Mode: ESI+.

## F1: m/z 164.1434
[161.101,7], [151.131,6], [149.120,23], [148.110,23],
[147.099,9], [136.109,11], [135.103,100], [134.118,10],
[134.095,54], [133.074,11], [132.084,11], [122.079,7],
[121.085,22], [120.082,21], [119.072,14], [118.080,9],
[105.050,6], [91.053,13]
Ion C11H18N+, likely [M+H]+ of C11H17N; structure open. Estimated probability 0.94. Elutes at 601 s.
Fragment ions: 134.095 = C9H12N+ (loss of C2H6); 120.082 = C8H10N+ (loss of C3H8); 91.053 = C7H7+ (loss of C4H11N)

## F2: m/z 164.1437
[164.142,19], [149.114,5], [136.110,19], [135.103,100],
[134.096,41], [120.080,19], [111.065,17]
Ion C11H18N+, likely [M+H]+ of C11H17N; structure open. Likely class: Pyridines and derivatives. Estimated probability 0.95. Elutes at 501 s.
Fragment ions: 164.142 = C11H18N+ (precursor); 136.110 = C9H14N+ (loss of C2H4); 134.096 = C9H12N+ (loss of C2H6); 120.080 = C8H10N+ (loss of C3H8)

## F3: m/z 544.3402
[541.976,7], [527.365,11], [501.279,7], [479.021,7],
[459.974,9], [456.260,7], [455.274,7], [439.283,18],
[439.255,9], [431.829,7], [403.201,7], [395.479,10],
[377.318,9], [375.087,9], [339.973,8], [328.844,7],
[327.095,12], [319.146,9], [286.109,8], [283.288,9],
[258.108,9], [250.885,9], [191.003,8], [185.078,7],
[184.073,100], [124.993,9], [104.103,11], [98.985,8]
The ion is C28H51NO7P+. Estimated probability 0.93. Elutes at 360 s.
Fragment ions: 456.260 = C27H39NO3P+ (loss of CH12O4); 455.274 = C28H40O3P+ (loss of H11NO4); 377.318 = C21H46O3P+ (loss of C7H5NO4); 286.109 = C16H16NO4+; 258.108 = C8H21NO6P+; 184.073 = C5H15NO4P+; 98.985 = H4O4P+

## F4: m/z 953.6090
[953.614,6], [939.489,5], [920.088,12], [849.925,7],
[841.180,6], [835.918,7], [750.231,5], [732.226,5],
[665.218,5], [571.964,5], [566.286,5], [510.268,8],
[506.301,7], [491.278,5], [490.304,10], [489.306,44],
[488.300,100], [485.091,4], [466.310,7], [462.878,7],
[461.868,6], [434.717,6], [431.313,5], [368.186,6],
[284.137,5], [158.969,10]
The ion is C52H86N2NaO12+. Estimated probability 0.96. Elutes at 281 s.

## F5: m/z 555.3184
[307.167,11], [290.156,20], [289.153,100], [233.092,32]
The ion is C24H54NaO8P2+. Likely class: Organic phosphoric acids and derivatives. Estimated probability 0.98. Elutes at 370 s.

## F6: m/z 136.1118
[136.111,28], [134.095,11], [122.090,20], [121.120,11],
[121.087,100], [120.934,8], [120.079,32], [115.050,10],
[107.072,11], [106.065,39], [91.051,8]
The ion is C9H14N+. Estimated probability 1.00. Elutes at 537 s.
Fragment ions: 136.111 = C9H14N+ (precursor); 120.079 = C8H10N+ (loss of CH4); 106.065 = C7H8N+ (loss of C2H6)

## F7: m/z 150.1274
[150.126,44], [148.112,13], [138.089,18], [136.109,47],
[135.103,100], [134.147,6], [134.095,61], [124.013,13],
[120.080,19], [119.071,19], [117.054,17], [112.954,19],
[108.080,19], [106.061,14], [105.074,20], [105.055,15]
The ion is C10H16N+. Estimated probability 1.00. Elutes at 195 s.
Fragment ions: 150.126 = C10H16N+ (precursor); 134.095 = C9H12N+ (loss of CH4); 120.080 = C8H10N+ (loss of C2H6); 108.080 = C7H10N+ (loss of C3H6)

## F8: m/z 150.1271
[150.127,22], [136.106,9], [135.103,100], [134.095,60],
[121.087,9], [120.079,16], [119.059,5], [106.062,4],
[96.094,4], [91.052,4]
The ion is C10H16N+. Estimated probability 1.00. Elutes at 293 s.
Fragment ions: 150.127 = C10H16N+ (precursor); 134.095 = C9H12N+ (loss of CH4); 120.079 = C8H10N+ (loss of C2H6); 91.052 = C7H7+ (loss of C3H9N)

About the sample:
Species named by the depositors: Scleractinia
Instrument: maXis
Preparation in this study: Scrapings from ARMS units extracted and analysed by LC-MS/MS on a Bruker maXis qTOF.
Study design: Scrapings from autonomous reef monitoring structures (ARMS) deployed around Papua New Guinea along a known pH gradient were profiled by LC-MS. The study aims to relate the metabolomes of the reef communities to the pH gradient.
Method: maXis qTOF LC-MS
Material: ARMS unit scrapings
Setting: coral reef with pH gradient, Papua New Guinea
Data set: Papua New Guinea pH gradient ARMS
